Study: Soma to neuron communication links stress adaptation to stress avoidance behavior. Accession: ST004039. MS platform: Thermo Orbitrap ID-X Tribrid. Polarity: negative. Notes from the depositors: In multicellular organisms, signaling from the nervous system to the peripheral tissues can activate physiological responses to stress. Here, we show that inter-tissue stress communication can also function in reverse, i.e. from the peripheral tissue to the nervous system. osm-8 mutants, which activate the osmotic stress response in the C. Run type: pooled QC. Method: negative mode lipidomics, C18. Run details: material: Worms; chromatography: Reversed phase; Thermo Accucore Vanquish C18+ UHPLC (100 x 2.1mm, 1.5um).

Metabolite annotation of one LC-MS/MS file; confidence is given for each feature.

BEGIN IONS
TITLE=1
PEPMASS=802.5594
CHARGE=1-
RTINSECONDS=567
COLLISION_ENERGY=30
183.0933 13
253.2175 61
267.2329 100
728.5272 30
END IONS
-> C43H81NO10P-; most likely C41H78NO8P as [M+CH3COO]-. No structure assigned.
Peak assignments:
- 253.2175: C16H29O2-
- 267.2329: C17H31O2-

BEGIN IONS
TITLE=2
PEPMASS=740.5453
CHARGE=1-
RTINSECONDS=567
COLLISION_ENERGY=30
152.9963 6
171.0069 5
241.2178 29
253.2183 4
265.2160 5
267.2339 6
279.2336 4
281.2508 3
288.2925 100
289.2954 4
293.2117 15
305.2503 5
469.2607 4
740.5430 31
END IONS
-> No confident match or formula.

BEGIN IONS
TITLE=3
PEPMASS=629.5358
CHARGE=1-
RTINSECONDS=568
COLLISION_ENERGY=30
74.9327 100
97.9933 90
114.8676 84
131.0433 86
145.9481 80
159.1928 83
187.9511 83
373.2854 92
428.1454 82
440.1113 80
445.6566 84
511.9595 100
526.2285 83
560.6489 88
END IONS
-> No confident match or formula.

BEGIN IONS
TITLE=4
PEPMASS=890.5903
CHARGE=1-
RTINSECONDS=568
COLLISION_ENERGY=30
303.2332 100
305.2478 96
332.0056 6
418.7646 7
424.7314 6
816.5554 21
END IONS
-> [M+CH3COO]- of PC 20:3_20:4, C48H82NO8P (rule-based lipid annotation).
Peak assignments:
- 303.2332: C20H31O2-
- 305.2478: C20H33O2-
- 816.5554: C47H79NO8P- loss of C3H6O2

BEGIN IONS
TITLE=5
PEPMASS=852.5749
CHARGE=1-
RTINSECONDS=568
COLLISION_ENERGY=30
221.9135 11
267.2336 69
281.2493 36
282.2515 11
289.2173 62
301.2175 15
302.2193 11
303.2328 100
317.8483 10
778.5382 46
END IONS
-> Level 3: PC 37:5 | C45H80NO8P | [M+CH3COO]-. Only the total of carbons and double bonds is known.
Peak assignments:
- 267.2336: C17H31O2-
- 281.2493: C18H33O2-
- 289.2173: C19H29O2-
- 301.2175: C20H29O2-
- 303.2328: C20H31O2-
- 778.5382: C44H77NO8P- loss of C3H6O2

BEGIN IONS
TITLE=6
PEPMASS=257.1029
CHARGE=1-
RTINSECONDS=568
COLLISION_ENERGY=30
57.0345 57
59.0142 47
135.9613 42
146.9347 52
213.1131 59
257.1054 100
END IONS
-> Ion formula C12H17O6-; adduct and structure open.
Peak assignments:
- 57.0345: C3H5O-
- 59.0142: C2H3O2-
- 213.1131: C11H17O4- loss of CO2
- 257.1054: C12H17O6- precursor

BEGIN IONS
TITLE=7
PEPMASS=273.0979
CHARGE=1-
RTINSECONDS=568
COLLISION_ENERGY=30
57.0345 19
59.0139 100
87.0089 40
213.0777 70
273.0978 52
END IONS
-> Ion formula C12H17O7-; adduct and structure open.
Peak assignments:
- 57.0345: C3H5O-
- 59.0139: C2H3O2-
- 87.0089: C3H3O3-
- 213.0777: C10H13O5- loss of C2H4O2
- 273.0978: C12H17O7- precursor

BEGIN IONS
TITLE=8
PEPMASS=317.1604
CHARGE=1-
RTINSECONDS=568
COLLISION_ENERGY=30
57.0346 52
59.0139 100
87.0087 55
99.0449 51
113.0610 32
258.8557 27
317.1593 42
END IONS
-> Ion formula C15H25O7-; adduct and structure open.
Peak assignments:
- 57.0346: C3H5O-
- 59.0139: C2H3O2-
- 87.0087: C3H3O3-
- 99.0449: C5H7O2-
- 113.0610: C6H9O2-
- 317.1593: C15H25O7- precursor

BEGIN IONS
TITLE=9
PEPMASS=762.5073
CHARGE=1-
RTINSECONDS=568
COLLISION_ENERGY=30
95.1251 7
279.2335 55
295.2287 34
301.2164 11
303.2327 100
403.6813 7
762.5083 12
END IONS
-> C43H73NO8P-; most likely C43H74NO8P as [M-H]-. No structure assigned.
Peak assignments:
- 279.2335: C18H31O2-
- 295.2287: C18H31O3-
- 301.2164: C20H29O2-
- 303.2327: C20H31O2-
- 762.5083: C43H73NO8P- precursor

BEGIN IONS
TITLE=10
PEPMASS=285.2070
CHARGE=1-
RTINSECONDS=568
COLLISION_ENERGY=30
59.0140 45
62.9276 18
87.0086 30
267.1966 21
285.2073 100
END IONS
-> Ion formula C16H29O4-; adduct and structure open.
Peak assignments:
- 59.0140: C2H3O2-
- 87.0086: C3H3O3-
- 267.1966: C16H27O3- loss of H2O
- 285.2073: C16H29O4- precursor

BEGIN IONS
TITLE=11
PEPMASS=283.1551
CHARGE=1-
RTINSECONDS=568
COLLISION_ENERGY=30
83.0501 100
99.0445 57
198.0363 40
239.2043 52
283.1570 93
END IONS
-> Ion formula C15H23O5-; adduct and structure open.
Peak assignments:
- 83.0501: C5H7O-
- 99.0445: C5H7O2-
- 283.1570: C15H23O5- precursor

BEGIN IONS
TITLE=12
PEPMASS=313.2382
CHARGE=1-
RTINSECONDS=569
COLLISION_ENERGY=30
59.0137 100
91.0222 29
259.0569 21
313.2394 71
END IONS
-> Ion formula C18H33O4-; adduct and structure open.
Peak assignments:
- 59.0137: C2H3O2-
- 313.2394: C18H33O4- precursor

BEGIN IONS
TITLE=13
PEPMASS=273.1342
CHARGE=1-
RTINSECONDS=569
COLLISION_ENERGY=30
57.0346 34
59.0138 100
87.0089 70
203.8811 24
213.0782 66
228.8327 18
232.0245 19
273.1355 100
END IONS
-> Ion formula C13H21O6-; adduct and structure open.
Peak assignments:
- 57.0346: C3H5O-
- 59.0138: C2H3O2-
- 87.0089: C3H3O3-
- 273.1355: C13H21O6- precursor

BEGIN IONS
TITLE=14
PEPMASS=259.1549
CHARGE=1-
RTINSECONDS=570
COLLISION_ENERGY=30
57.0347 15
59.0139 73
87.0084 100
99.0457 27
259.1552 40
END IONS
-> Ion formula C13H23O5-; adduct and structure open.
Peak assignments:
- 57.0347: C3H5O-
- 59.0139: C2H3O2-
- 87.0084: C3H3O3-
- 99.0457: C5H7O2-
- 259.1552: C13H23O5- precursor

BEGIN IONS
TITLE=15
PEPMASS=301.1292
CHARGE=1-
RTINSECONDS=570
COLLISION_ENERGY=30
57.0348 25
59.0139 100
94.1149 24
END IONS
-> Ion formula C14H21O7-; adduct and structure open.
Peak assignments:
- 57.0348: C3H5O-
- 59.0139: C2H3O2-

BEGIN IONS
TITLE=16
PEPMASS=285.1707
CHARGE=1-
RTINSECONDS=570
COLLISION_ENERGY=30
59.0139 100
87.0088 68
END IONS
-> Ion formula C15H25O5-; adduct and structure open.
Peak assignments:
- 59.0139: C2H3O2-
- 87.0088: C3H3O3-

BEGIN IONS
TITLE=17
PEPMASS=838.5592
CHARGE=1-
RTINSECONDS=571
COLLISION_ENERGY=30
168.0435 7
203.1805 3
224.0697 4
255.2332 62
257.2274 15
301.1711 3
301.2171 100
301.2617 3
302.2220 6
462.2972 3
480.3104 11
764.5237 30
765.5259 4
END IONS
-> Level 3: PC 16:0_20:5 | C44H78NO8P | [M+CH3COO]-.
Peak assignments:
- 168.0435: C4H11NO4P-
- 224.0697: C7H15NO5P-
- 255.2332: C16H31O2-
- 257.2274: C19H29-
- 301.2171: C20H29O2-
- 480.3104: C23H47NO7P-
- 764.5237: C43H75NO8P- loss of C3H6O2

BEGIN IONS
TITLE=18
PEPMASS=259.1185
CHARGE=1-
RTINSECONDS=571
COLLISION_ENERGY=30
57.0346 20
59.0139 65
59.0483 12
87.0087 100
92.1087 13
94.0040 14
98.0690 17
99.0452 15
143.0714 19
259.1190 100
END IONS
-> Ion formula C12H19O6-; adduct and structure open.
Peak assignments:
- 57.0346: C3H5O-
- 59.0139: C2H3O2-
- 87.0087: C3H3O3-
- 99.0452: C5H7O2-
- 143.0714: C7H11O3-
- 259.1190: C12H19O6- precursor

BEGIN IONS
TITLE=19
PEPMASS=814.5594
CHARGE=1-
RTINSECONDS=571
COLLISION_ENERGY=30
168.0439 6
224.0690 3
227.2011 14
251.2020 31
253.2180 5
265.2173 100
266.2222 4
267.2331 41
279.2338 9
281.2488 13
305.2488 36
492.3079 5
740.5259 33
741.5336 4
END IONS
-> phosphatidylcholine; PC 34:3; C42H78NO8P; [M+CH3COO]-. Only the total of carbons and double bonds is known.
Peak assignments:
- 168.0439: C4H11NO4P-
- 227.2011: C14H27O2-
- 251.2020: C16H27O2-
- 253.2180: C16H29O2-
- 265.2173: C17H29O2-
- 267.2331: C17H31O2-
- 279.2338: C18H31O2-
- 281.2488: C18H33O2-
- 305.2488: C20H33O2-

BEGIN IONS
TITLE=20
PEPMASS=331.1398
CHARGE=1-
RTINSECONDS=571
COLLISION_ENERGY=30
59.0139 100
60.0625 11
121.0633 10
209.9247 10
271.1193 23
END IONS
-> Ion formula C15H23O8-; adduct and structure open.
Peak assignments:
- 59.0139: C2H3O2-
- 271.1193: C13H19O6- loss of C2H4O2
